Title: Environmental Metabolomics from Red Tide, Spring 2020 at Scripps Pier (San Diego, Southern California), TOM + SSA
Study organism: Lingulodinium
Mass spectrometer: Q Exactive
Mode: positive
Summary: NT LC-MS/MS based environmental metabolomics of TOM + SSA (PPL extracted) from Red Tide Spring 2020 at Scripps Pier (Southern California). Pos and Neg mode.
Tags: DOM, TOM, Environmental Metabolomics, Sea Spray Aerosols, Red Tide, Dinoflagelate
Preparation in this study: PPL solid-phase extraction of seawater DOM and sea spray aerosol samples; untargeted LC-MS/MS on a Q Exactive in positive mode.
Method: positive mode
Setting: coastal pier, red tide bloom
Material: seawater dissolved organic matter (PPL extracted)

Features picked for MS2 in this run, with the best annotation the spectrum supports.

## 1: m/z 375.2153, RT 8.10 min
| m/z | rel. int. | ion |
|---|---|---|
| 79.0549 | 85 | C6H7+ |
| 81.0705 | 93 | C6H9+ |
| 91.0547 | 87 | C7H7+ |
| 93.0704 | 98 | C7H9+ |
| 95.0496 | 64 | C6H7O+ |
| 105.0704 | 99 | C8H9+ |
| 107.0860 | 72 | C8H11+ |
| 109.0652 | 105 | C7H9O+ |
| 117.0702 | 64 | C9H9+ |
| 119.0856 | 72 | C9H11+ |
| 121.0650 | 174 | C8H9O+ |
| 131.0856 | 79 | C10H11+ |
| 133.1014 | 61 | C10H13+ |
| 143.0856 | 61 | C11H11+ |
| 145.1013 | 65 | C11H13+ |
| 161.0961 | 70 | C11H13O+ |
| 357.2061 | 108 | C22H29O4+ |
| 375.2151 | 999 | C22H31O5+ (precursor) |
Interpretation: The ion is C22H31O5+. Estimated probability 0.99.

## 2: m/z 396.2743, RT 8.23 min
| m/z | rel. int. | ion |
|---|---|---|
| 79.0549 | 514 | C6H7+ |
| 81.0705 | 469 | C6H9+ |
| 91.0547 | 819 | C7H7+ |
| 93.0704 | 619 | C7H9+ |
| 105.0703 | 650 | C8H9+ |
| 107.0859 | 431 | C8H11+ |
| 117.0701 | 828 | C9H9+ |
| 119.0858 | 665 | C9H11+ |
| 129.0701 | 614 | C10H9+ |
| 131.0856 | 999 | C10H11+ |
| 133.1013 | 413 | C10H13+ |
| 141.0699 | 377 | C11H9+ |
| 143.0856 | 644 | C11H11+ |
| 145.1013 | 605 | C11H13+ |
| 157.1012 | 541 | C12H13+ |
| 169.1011 | 425 | C13H13+ |
| 171.1168 | 457 | C13H15+ |
| 185.1325 | 394 | C14H17+ |
Interpretation: The ion is C22H38NO5+. Estimated probability 1.00.

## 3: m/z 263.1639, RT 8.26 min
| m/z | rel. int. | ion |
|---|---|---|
| 81.0705 | 81 | C6H9+ |
| 91.0547 | 69 | C7H7+ |
| 105.0703 | 83 | C8H9+ |
| 107.0859 | 88 | C8H11+ |
| 119.0858 | 110 | C9H11+ |
| 121.1014 | 90 | C9H13+ |
| 123.0442 | 185 | C7H7O2+ |
| 131.0856 | 81 | C10H11+ |
| 133.1012 | 104 | C10H13+ |
| 147.0804 | 136 | C10H11O+ |
| 159.1169 | 74 | C12H15+ |
| 161.0961 | 126 | C11H13O+ |
| 185.1324 | 85 | C14H17+ |
| 189.0910 | 81 | C12H13O2+ |
| 203.1430 | 88 | C14H19O+ |
| 207.1016 | 77 | C12H15O3+ |
| 245.1535 | 145 | C16H21O2+ |
| 263.1638 | 999 | C16H23O3+ (precursor) |
Interpretation: The ion is C16H23O3+. Estimated probability 1.00.

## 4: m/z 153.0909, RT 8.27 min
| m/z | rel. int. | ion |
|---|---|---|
| 79.0549 | 50 | C6H7+ |
| 81.0705 | 36 | C6H9+ |
| 83.0497 | 26 | C5H7O+ |
| 91.0547 | 47 | C7H7+ |
| 93.0703 | 24 | C7H9+ |
| 95.0496 | 10 |  |
| 95.0860 | 7 |  |
| 97.0652 | 16 | C6H9O+ |
| 105.0702 | 24 | C8H9+ |
| 107.0495 | 11 | C7H7O+ |
| 107.0858 | 265 | C8H11+ |
| 109.0651 | 21 | C7H9O+ |
| 109.1014 | 24 | C8H13+ |
| 111.0444 | 27 | C6H7O2+ |
| 111.0807 | 63 | C7H11O+ |
| 125.0962 | 187 | C8H13O+ |
| 135.0805 | 223 | C9H11O+ |
| 153.0910 | 999 | C9H13O2+ (precursor) |
Interpretation: The ion is C9H13O2+. Estimated probability 1.00.

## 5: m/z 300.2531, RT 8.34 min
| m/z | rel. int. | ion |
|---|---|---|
| 81.0704 | 72 | C6H9+ |
| 83.0861 | 22 |  |
| 84.0813 | 20 |  |
| 86.0969 | 270 | C5H12N+ |
| 87.0809 | 155 | C5H11O+ |
| 93.0703 | 22 |  |
| 95.0860 | 155 | C7H11+ |
| 104.1073 | 999 | C5H14NO+ |
| 105.0702 | 21 |  |
| 112.0760 | 250 | C6H10NO+ |
| 119.0857 | 37 |  |
| 130.0863 | 23 |  |
| 133.1012 | 28 |  |
| 161.1324 | 62 | C12H17+ |
| 264.2320 | 57 | C17H30NO+ |
| 282.2426 | 525 | C17H32NO2+ |
| 300.2535 | 365 | C17H34NO3+ (precursor) |
Interpretation: Likely formula C17H33NO3 ([M+H]+, ion C17H34NO3+). Estimated probability 0.93.

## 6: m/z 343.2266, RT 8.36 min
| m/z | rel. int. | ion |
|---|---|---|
| 79.0549 | 544 | C6H7+ |
| 81.0705 | 709 | C6H9+ |
| 91.0548 | 713 | C7H7+ |
| 93.0704 | 637 | C7H9+ |
| 97.0653 | 877 | C6H9O+ |
| 105.0703 | 618 | C8H9+ |
| 117.0702 | 853 | C9H9+ |
| 129.0701 | 719 | C10H9+ |
| 131.0857 | 915 | C10H11+ |
| 141.0699 | 619 | C11H9+ |
| 143.0856 | 802 | C11H11+ |
| 145.1013 | 594 | C11H13+ |
| 169.1012 | 999 | C13H13+ |
| 171.1169 | 637 | C13H15+ |
| 195.1169 | 614 | C15H15+ |
| 213.1274 | 686 | C15H17O+ |
| 325.2161 | 820 | C22H29O2+ |
| 343.2273 | 893 | C22H31O3+ (precursor) |
Interpretation: The ion is C22H31O3+. Estimated probability 1.00.

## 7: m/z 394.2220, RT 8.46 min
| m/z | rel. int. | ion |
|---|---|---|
| 91.0547 | 66 | C7H7+ |
| 131.0856 | 66 | C10H11+ |
| 205.1221 | 64 | C13H17O2+ |
| 219.1015 | 245 | C13H15O3+ |
| 231.1015 | 105 | C14H15O3+ |
| 231.1373 | 71 | C15H19O2+ |
| 233.1169 | 107 | C14H17O3+ |
| 243.1382 | 87 | C16H19O2+ |
| 257.1536 | 92 | C17H21O2+ |
| 259.1328 | 327 | C16H19O3+ |
| 261.1121 | 383 | C15H17O4+ |
| 267.1378 | 73 | C18H19O2+ |
| 285.1485 | 336 | C18H21O3+ |
| 287.1277 | 823 |  |
| 303.1590 | 420 | C18H23O4+ |
| 327.1595 | 95 | C20H23O4+ |
| 345.1696 | 999 | C20H25O5+ |
| 394.2261 | 74 | C21H32NO6+ (precursor) |
Interpretation: Likely formula C21H28O6 ([M+NH4]+, ion C21H32NO6+). Estimated probability 0.96.

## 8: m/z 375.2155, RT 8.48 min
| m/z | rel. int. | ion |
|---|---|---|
| 79.0549 | 115 | C6H7+ |
| 81.0705 | 129 | C6H9+ |
| 91.0548 | 119 | C7H7+ |
| 93.0704 | 124 | C7H9+ |
| 95.0496 | 83 | C6H7O+ |
| 95.0860 | 86 | C7H11+ |
| 105.0703 | 140 | C8H9+ |
| 107.0860 | 110 | C8H11+ |
| 109.0652 | 139 | C7H9O+ |
| 117.0702 | 81 | C9H9+ |
| 119.0859 | 114 | C9H11+ |
| 131.0857 | 124 | C10H11+ |
| 133.1015 | 91 | C10H13+ |
| 143.0857 | 92 | C11H11+ |
| 145.1013 | 88 | C11H13+ |
| 157.1014 | 81 | C12H13+ |
| 357.2068 | 89 | C22H29O4+ |
| 375.2159 | 999 | C22H31O5+ (precursor) |
Interpretation: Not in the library, but it fragments like Bufarenogin (CC12CCC(O)CC1CCC1C2C(=O)C(O)C2(C)C(c3ccc(=O)oc3)CCC12O) offset by -42.0106 = -C2H2O. Likely C22H30O5, observed as [M+H]+. Treat the relationship as a lead only.

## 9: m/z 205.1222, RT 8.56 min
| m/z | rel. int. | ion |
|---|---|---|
| 85.0290 | 53 | C4H5O2+ |
| 105.0703 | 29 | C8H9+ |
| 119.0858 | 34 | C9H11+ |
| 121.0650 | 28 | C8H9O+ |
| 121.1014 | 29 | C9H13+ |
| 131.0856 | 31 | C10H11+ |
| 145.1012 | 85 | C11H13+ |
| 147.0804 | 29 | C10H11O+ |
| 149.0597 | 33 | C9H9O2+ |
| 159.0806 | 77 | C11H11O+ |
| 159.1169 | 99 | C12H15+ |
| 161.0961 | 108 | C11H13O+ |
| 163.0754 | 36 | C10H11O2+ |
| 163.1118 | 87 | C11H15O+ |
| 172.0883 | 34 | C12H12O+• |
| 177.1274 | 30 | C12H17O+ |
| 187.1118 | 102 | C13H15O+ |
| 205.1223 | 999 | C13H17O2+ (precursor) |
Interpretation: The ion is C13H17O2+. Estimated probability 1.00.

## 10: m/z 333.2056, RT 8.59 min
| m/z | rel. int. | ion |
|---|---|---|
| 81.0705 | 395 | C6H9+ |
| 91.0548 | 257 | C7H7+ |
| 93.0704 | 324 | C7H9+ |
| 95.0497 | 255 | C6H7O+ |
| 95.0860 | 341 | C7H11+ |
| 105.0703 | 272 | C8H9+ |
| 107.0859 | 401 | C8H11+ |
| 109.0652 | 283 | C7H9O+ |
| 109.1016 | 326 | C8H13+ |
| 119.0858 | 317 | C9H11+ |
| 131.0856 | 253 | C10H11+ |
| 133.1013 | 307 | C10H13+ |
| 135.0806 | 306 | C9H11O+ |
| 149.0962 | 321 | C10H13O+ |
| 157.1013 | 262 | C12H13+ |
| 297.1851 | 265 | C20H25O2+ |
| 315.1959 | 444 | C20H27O3+ |
| 333.2054 | 999 | C20H29O4+ (precursor) |
Interpretation: The ion is C20H29O4+. Estimated probability 1.00.

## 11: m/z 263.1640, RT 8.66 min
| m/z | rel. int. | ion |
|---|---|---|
| 105.0703 | 79 | C8H9+ |
| 107.0860 | 82 | C8H11+ |
| 111.0444 | 470 | C6H7O2+ |
| 119.0858 | 99 | C9H11+ |
| 121.1015 | 107 | C9H13+ |
| 133.1013 | 76 | C10H13+ |
| 143.0855 | 74 | C11H11+ |
| 149.0963 | 89 | C10H13O+ |
| 153.1275 | 105 | C10H17O+ |
| 157.1012 | 83 | C12H13+ |
| 161.0961 | 80 | C11H13O+ |
| 175.0754 | 445 | C11H11O2+ |
| 203.1431 | 88 | C14H19O+ |
| 217.1583 | 78 | C15H21O+ |
| 231.1380 | 230 | C15H19O2+ |
| 245.1163 | 78 |  |
| 245.1538 | 191 | C16H21O2+ |
| 263.1629 | 999 | C16H23O3+ (precursor) |
Interpretation: The ion is C16H23O3+. Estimated probability 1.00.

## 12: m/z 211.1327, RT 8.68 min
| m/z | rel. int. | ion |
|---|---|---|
| 81.0714 | 26 |  |
| 95.0860 | 40 |  |
| 105.0702 | 23 |  |
| 107.0858 | 23 |  |
| 109.0652 | 34 |  |
| 109.1015 | 34 |  |
| 119.0858 | 25 |  |
| 123.0807 | 44 | C8H11O+ |
| 123.1171 | 25 |  |
| 133.1013 | 72 | C10H13+ |
| 147.1170 | 43 | C11H15+ |
| 151.1118 | 999 | C10H15O+ |
| 165.1275 | 135 | C11H17O+ |
| 175.1117 | 23 |  |
| 179.1069 | 26 |  |
| 193.1223 | 60 | C12H17O2+ |
| 211.1312 | 218 | C12H19O3+ (precursor) |
Interpretation: Likely formula C12H18O3 ([M+H]+, ion C12H19O3+). Estimated probability 0.92.
Possible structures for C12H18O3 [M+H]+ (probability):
  Jasmonic acid, CCC=CCC1C(=O)CCC1CC(=O)O 0.21
  CCCc1oc(CCC(=O)O)c(C)c1C (in silico) 0.09
  something else 0.70

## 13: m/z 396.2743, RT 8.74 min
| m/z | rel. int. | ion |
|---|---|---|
| 79.0549 | 708 | C6H7+ |
| 81.0705 | 585 | C6H9+ |
| 91.0547 | 785 | C7H7+ |
| 93.0704 | 646 | C7H9+ |
| 95.0496 | 664 | C6H7O+ |
| 95.0860 | 410 | C7H11+ |
| 105.0703 | 584 | C8H9+ |
| 117.0701 | 471 | C9H9+ |
| 119.0858 | 999 | C9H11+ |
| 125.0599 | 422 | C7H9O2+ |
| 129.0700 | 426 | C10H9+ |
| 131.0856 | 573 | C10H11+ |
| 133.1013 | 368 | C10H13+ |
| 143.0709 | 423 | C7H11O3+ |
| 143.0861 | 344 | C11H11+ |
| 145.1013 | 382 | C11H13+ |
| 147.0806 | 538 | C10H11O+ |
| 165.0910 | 492 | C10H13O2+ |
Interpretation: The ion is C22H38NO5+. Estimated probability 1.00.

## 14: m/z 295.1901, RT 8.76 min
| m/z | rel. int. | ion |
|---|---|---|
| 81.0705 | 96 | C6H9+ |
| 95.0860 | 47 | C7H11+ |
| 109.0651 | 48 | C7H9O+ |
| 111.0443 | 136 | C6H7O2+ |
| 121.1014 | 46 | C9H13+ |
| 133.1012 | 40 | C10H13+ |
| 135.1169 | 51 | C10H15+ |
| 137.0597 | 999 | C8H9O2+ |
| 147.1168 | 56 | C11H15+ |
| 149.0961 | 45 | C10H13O+ |
| 161.0961 | 63 | C11H13O+ |
| 175.1118 | 60 | C12H15O+ |
| 203.1794 | 87 | C15H23+ |
| 213.1636 | 42 | C16H21+ |
| 231.1742 | 130 | C16H23O+ |
| 249.1848 | 119 | C16H25O2+ |
| 277.1797 | 347 | C17H25O3+ |
| 295.1903 | 178 | C17H27O4+ (precursor) |
Interpretation: The ion is C17H27O4+. Estimated probability 0.99.

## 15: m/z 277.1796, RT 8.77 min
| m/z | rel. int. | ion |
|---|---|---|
| 81.0705 | 128 | C6H9+ |
| 95.0860 | 41 | C7H11+ |
| 109.0651 | 59 | C7H9O+ |
| 111.0443 | 118 | C6H7O2+ |
| 121.1014 | 40 | C9H13+ |
| 125.0599 | 33 |  |
| 133.1013 | 40 | C10H13+ |
| 135.1169 | 41 | C10H15+ |
| 137.0597 | 999 | C8H9O2+ |
| 147.1168 | 56 | C11H15+ |
| 149.0962 | 37 |  |
| 161.0961 | 62 | C11H13O+ |
| 175.1117 | 50 | C12H15O+ |
| 203.1794 | 59 | C15H23+ |
| 213.1637 | 33 |  |
| 231.1743 | 81 | C16H23O+ |
| 249.1848 | 43 | C16H25O2+ |
| 277.1790 | 92 | C17H25O3+ (precursor) |
Interpretation: The ion is C17H25O3+. Estimated probability 1.00.

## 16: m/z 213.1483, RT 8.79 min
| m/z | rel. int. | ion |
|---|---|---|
| 81.0705 | 102 | C6H9+ |
| 83.0861 | 223 | C6H11+ |
| 93.0704 | 179 | C7H9+ |
| 95.0860 | 129 | C7H11+ |
| 97.0653 | 157 | C6H9O+ |
| 107.0859 | 153 | C8H11+ |
| 111.0808 | 114 | C7H11O+ |
| 121.1014 | 283 | C9H13+ |
| 125.0599 | 263 | C7H9O2+ |
| 127.0755 | 104 | C7H11O2+ |
| 135.1169 | 145 | C10H15+ |
| 139.0754 | 225 | C8H11O2+ |
| 139.1117 | 150 | C9H15O+ |
| 149.1326 | 136 |  |
| 167.1431 | 139 |  |
| 177.1274 | 127 | C12H17O+ |
| 195.1380 | 999 | C12H19O2+ |
| 213.1474 | 228 | C12H21O3+ (precursor) |
Interpretation: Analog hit: 3-hydroxylauric acid | CCCCCCCCCC(O)CC(=O)O | [M+H-H2O]+ | delta +13.9793 | +O -H2. That gives C12H21O3+. The link is tentative.

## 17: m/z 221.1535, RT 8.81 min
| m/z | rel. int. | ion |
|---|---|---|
| 91.0547 | 38 |  |
| 105.0703 | 81 | C8H9+ |
| 119.0857 | 98 | C9H11+ |
| 121.1014 | 584 | C9H13+ |
| 123.0806 | 359 | C8H11O+ |
| 131.0856 | 50 | C10H11+ |
| 133.1012 | 37 |  |
| 145.1012 | 70 | C11H13+ |
| 147.1168 | 999 | C11H15+ |
| 161.0961 | 51 | C11H13O+ |
| 161.1325 | 53 | C12H17+ |
| 163.1117 | 629 | C11H15O+ |
| 165.0910 | 439 | C10H13O2+ |
| 171.1168 | 48 | C13H15+ |
| 174.1039 | 47 |  |
| 189.0915 | 86 |  |
| 189.1273 | 706 | C13H17O+ |
| 221.1534 | 760 | C14H21O2+ (precursor) |
Interpretation: The ion is C14H21O2+. Estimated probability 1.00.

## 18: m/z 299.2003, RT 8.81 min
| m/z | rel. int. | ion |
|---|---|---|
| 93.0704 | 59 | C7H9+ |
| 95.0860 | 72 | C7H11+ |
| 105.0703 | 52 | C8H9+ |
| 107.0860 | 54 | C8H11+ |
| 109.0652 | 50 | C7H9O+ |
| 119.0858 | 53 | C9H11+ |
| 129.0701 | 48 | C10H9+ |
| 133.1014 | 48 | C10H13+ |
| 143.0855 | 55 | C11H11+ |
| 145.1012 | 51 | C11H13+ |
| 157.1012 | 65 | C12H13+ |
| 171.1168 | 62 | C13H15+ |
| 185.1325 | 60 | C14H17+ |
| 229.1222 | 63 | C15H17O2+ |
| 256.1822 | 130 | C18H24O+• |
| 257.1899 | 76 | C18H25O+ |
| 281.1890 | 46 |  |
| 299.2002 | 999 | C20H27O2+ (precursor) |
Interpretation: The ion is C20H27O2+. Estimated probability 1.00.

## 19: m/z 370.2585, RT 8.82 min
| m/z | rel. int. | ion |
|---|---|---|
| 81.0705 | 347 | C6H9+ |
| 83.0862 | 535 | C6H11+ |
| 93.0704 | 469 | C7H9+ |
| 95.0497 | 467 | C6H7O+ |
| 95.0861 | 629 | C7H11+ |
| 107.0860 | 509 | C8H11+ |
| 109.0652 | 999 | C7H9O+ |
| 109.1017 | 448 | C8H13+ |
| 113.0601 | 280 | C6H9O2+ |
| 119.0858 | 270 | C9H11+ |
| 121.1014 | 261 | C9H13+ |
| 123.0808 | 245 | C8H11O+ |
| 131.0855 | 251 | C10H11+ |
| 135.0806 | 490 | C9H11O+ |
| 149.0963 | 550 | C10H13O+ |
| 165.1274 | 658 | C11H17O+ |
| 180.1146 | 246 | C11H16O2+• |
| 370.2613 | 352 | C20H36NO5+ (precursor) |
Interpretation: The ion is C20H36NO5+. Estimated probability 1.00.

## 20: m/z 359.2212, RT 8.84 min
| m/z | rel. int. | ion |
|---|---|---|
| 79.0549 | 472 | C6H7+ |
| 81.0705 | 545 | C6H9+ |
| 91.0547 | 521 | C7H7+ |
| 93.0704 | 616 | C7H9+ |
| 95.0860 | 445 | C7H11+ |
| 105.0703 | 550 | C8H9+ |
| 107.0860 | 441 | C8H11+ |
| 117.0702 | 406 | C9H9+ |
| 119.0858 | 539 | C9H11+ |
| 129.0700 | 435 | C10H9+ |
| 131.0856 | 664 | C10H11+ |
| 133.1014 | 393 | C10H13+ |
| 143.0856 | 384 | C11H11+ |
| 145.1013 | 434 | C11H13+ |
| 304.1628 | 396 |  |
| 323.2002 | 435 | C22H27O2+ |
| 341.2118 | 495 | C22H29O3+ |
| 359.2220 | 999 | C22H31O4+ (precursor) |
Interpretation: Likely formula C22H30O4 ([M+H]+, ion C22H31O4+). Estimated probability 0.95.
Possible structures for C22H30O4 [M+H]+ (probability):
  Canrenoic acid, CC12CCC(=O)C=C1C=CC1C2CCC2(C)C1CCC2(O)CCC(=O)O 0.24
  13-epi-13-J4-NeuroP, CCC1C(=O)C=CC1C=CC(O)CC=CCC=CCC=CCCC(=O)O 0.04
  something else 0.72

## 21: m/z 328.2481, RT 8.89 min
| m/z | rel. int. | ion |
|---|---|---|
| 81.0704 | 52 |  |
| 95.0860 | 52 |  |
| 98.0604 | 31 |  |
| 98.0968 | 30 |  |
| 99.0808 | 45 |  |
| 123.0806 | 50 | C8H11O+ |
| 135.1168 | 28 | C10H15+ |
| 140.1069 | 302 | C8H14NO+ |
| 141.0910 | 50 |  |
| 149.0960 | 27 |  |
| 158.1175 | 999 | C8H16NO2+ |
| 176.1280 | 441 | C8H18NO3+ |
| 229.1586 | 39 |  |
| 247.1690 | 25 |  |
| 275.1640 | 67 |  |
| 293.1745 | 48 |  |
| 310.2373 | 119 | C18H32NO3+ |
| 328.2480 | 311 | C18H34NO4+ (precursor) |
Interpretation: C18H33NO4, [M+H]+: CC(C)CC1NC(=O)CCCCCCCC(C)OC(=O)CC1O or an isomer (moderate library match).

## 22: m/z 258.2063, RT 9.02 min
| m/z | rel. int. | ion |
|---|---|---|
| 81.0705 | 121 | C6H9+ |
| 83.0861 | 89 | C6H11+ |
| 93.0704 | 67 | C7H9+ |
| 95.0861 | 113 | C7H11+ |
| 97.0652 | 53 | C6H9O+ |
| 97.1017 | 64 | C7H13+ |
| 107.0859 | 113 | C8H11+ |
| 121.1014 | 105 | C9H13+ |
| 147.1169 | 74 | C11H15+ |
| 163.1482 | 260 | C12H19+ |
| 173.1325 | 83 | C13H17+ |
| 180.1747 | 234 | C12H22N+ |
| 181.1587 | 133 | C12H21O+ |
| 187.1481 | 93 | C14H19+ |
| 208.1697 | 98 | C13H22NO+ |
| 223.1692 | 242 | C14H23O2+ |
| 226.1802 | 999 | C13H24NO2+ |
| 241.1798 | 108 | C14H25O3+ |
Interpretation: The ion is C14H28NO3+. Estimated probability 1.00.

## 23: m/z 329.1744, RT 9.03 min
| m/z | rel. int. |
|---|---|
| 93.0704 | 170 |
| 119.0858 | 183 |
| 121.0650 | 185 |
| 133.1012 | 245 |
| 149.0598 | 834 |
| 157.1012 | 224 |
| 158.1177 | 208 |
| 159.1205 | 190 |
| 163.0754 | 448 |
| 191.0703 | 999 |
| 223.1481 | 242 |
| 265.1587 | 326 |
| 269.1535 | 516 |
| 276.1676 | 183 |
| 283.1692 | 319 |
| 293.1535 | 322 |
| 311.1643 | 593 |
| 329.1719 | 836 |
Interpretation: Unassigned.

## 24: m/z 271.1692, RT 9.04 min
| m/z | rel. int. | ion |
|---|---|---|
| 81.0705 | 246 | C6H9+ |
| 91.0548 | 212 | C7H7+ |
| 93.0705 | 223 | C7H9+ |
| 95.0861 | 410 | C7H11+ |
| 105.0703 | 242 | C8H9+ |
| 107.0859 | 280 | C8H11+ |
| 117.0702 | 249 | C9H9+ |
| 119.0859 | 255 | C9H11+ |
| 129.0701 | 234 | C10H9+ |
| 133.1013 | 273 | C10H13+ |
| 143.0856 | 275 | C11H11+ |
| 155.0855 | 237 | C12H11+ |
| 157.1012 | 233 | C12H13+ |
| 169.1011 | 456 | C13H13+ |
| 171.1168 | 287 | C13H15+ |
| 211.1483 | 775 | C16H19+ |
| 235.1691 | 570 |  |
| 271.1703 | 999 | C18H23O2+ (precursor) |
Interpretation: The ion is C18H23O2+. Estimated probability 1.00.

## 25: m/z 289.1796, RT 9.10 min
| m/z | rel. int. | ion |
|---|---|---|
| 88.0762 | 149 |  |
| 91.0547 | 124 | C7H7+ |
| 93.0703 | 139 | C7H9+ |
| 95.0860 | 135 | C7H11+ |
| 97.0653 | 313 | C6H9O+ |
| 105.0703 | 142 | C8H9+ |
| 106.0867 | 253 |  |
| 109.0651 | 350 | C7H9O+ |
| 119.0858 | 166 | C9H11+ |
| 121.1013 | 179 | C9H13+ |
| 145.1012 | 141 | C11H13+ |
| 149.0598 | 532 | C9H9O2+ |
| 149.0961 | 160 | C10H13O+ |
| 171.1168 | 124 | C13H15+ |
| 191.1066 | 176 | C12H15O2+ |
| 229.1582 | 131 | C16H21O+ |
| 271.1690 | 514 | C18H23O2+ |
| 289.1811 | 999 | C18H25O3+ (precursor) |
Interpretation: The ion is C18H25O3+. Estimated probability 0.99.

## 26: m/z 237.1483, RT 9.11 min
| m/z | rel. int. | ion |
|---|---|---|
| 105.0702 | 29 | C8H9+ |
| 107.0859 | 45 | C8H11+ |
| 109.1016 | 26 | C8H13+ |
| 119.0858 | 38 | C9H11+ |
| 121.1014 | 54 | C9H13+ |
| 131.0855 | 28 | C10H11+ |
| 133.1011 | 32 | C10H13+ |
| 145.1012 | 33 | C11H13+ |
| 149.0962 | 37 | C10H13O+ |
| 149.1325 | 80 | C11H17+ |
| 159.1169 | 144 | C12H15+ |
| 161.1326 | 47 | C12H17+ |
| 163.1118 | 44 | C11H15O+ |
| 177.1274 | 385 | C12H17O+ |
| 187.1117 | 67 | C13H15O+ |
| 205.1223 | 999 | C13H17O2+ |
| 219.1378 | 50 | C14H19O2+ |
| 237.1475 | 66 | C14H21O3+ (precursor) |
Interpretation: Level 3: related to the [M+H]+ ion of Methyl jasmonate, CCC=CCC1C(=O)CCC1CC(=O)OC, with +C (+12.0000 Da). Formula C14H20O3, [M+H]+. The formula is firmer than the structure.

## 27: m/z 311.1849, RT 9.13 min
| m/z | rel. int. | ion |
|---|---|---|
| 81.0705 | 24 |  |
| 95.0860 | 24 |  |
| 109.1015 | 24 |  |
| 111.0444 | 46 | C6H7O2+ |
| 153.0546 | 85 | C8H9O3+ |
| 163.0751 | 24 |  |
| 181.0495 | 42 | C9H9O4+ |
| 181.1222 | 34 |  |
| 191.0702 | 68 |  |
| 191.1066 | 49 | C12H15O2+ |
| 209.1172 | 999 | C12H17O3+ |
| 237.1120 | 789 | C13H17O4+ |
| 255.1225 | 146 | C13H19O5+ |
| 265.1570 | 33 |  |
| 275.2003 | 25 |  |
| 293.1748 | 55 | C17H25O4+ |
| 293.2109 | 31 |  |
| 311.1866 | 37 | C17H27O5+ (precursor) |
Interpretation: Best ion formula, uncertain: C17H27O5+. Estimated probability 0.89.

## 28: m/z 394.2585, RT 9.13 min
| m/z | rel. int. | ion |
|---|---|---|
| 79.0549 | 628 | C6H7+ |
| 81.0705 | 589 | C6H9+ |
| 91.0547 | 688 | C7H7+ |
| 93.0704 | 709 | C7H9+ |
| 95.0860 | 578 | C7H11+ |
| 105.0703 | 726 | C8H9+ |
| 107.0859 | 479 | C8H11+ |
| 111.0444 | 520 | C6H7O2+ |
| 113.0601 | 864 | C6H9O2+ |
| 117.0702 | 782 | C9H9+ |
| 119.0858 | 750 | C9H11+ |
| 131.0856 | 999 | C10H11+ |
| 133.1013 | 721 | C10H13+ |
| 145.1013 | 716 | C11H13+ |
| 159.1170 | 468 | C12H15+ |
| 169.1011 | 468 | C13H13+ |
| 173.1326 | 509 | C13H17+ |
| 187.1482 | 472 | C14H19+ |
Interpretation: Likely formula C22H32O5 ([M+NH4]+, ion C22H36NO5+). Estimated probability 0.97.

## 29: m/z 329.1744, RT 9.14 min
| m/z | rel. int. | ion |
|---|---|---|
| 81.0705 | 160 | C6H9+ |
| 119.0857 | 167 | C9H11+ |
| 133.1013 | 201 | C10H13+ |
| 145.1012 | 129 | C11H13+ |
| 149.0598 | 370 | C9H9O2+ |
| 157.1012 | 318 | C12H13+ |
| 163.0753 | 183 | C10H11O2+ |
| 191.0703 | 387 | C11H11O3+ |
| 223.1480 | 270 | C17H19+ |
| 237.1638 | 151 | C18H21+ |
| 247.1481 | 131 | C19H19+ |
| 265.1587 | 476 | C19H21O+ |
| 269.1534 | 688 | C18H21O2+ |
| 283.1693 | 500 | C19H23O2+ |
| 293.1538 | 393 | C20H21O2+ |
| 293.2100 | 257 |  |
| 311.1642 | 999 | C20H23O3+ |
| 329.1731 | 748 | C20H25O4+ (precursor) |
Interpretation: The ion is C20H25O4+. Estimated probability 1.00.
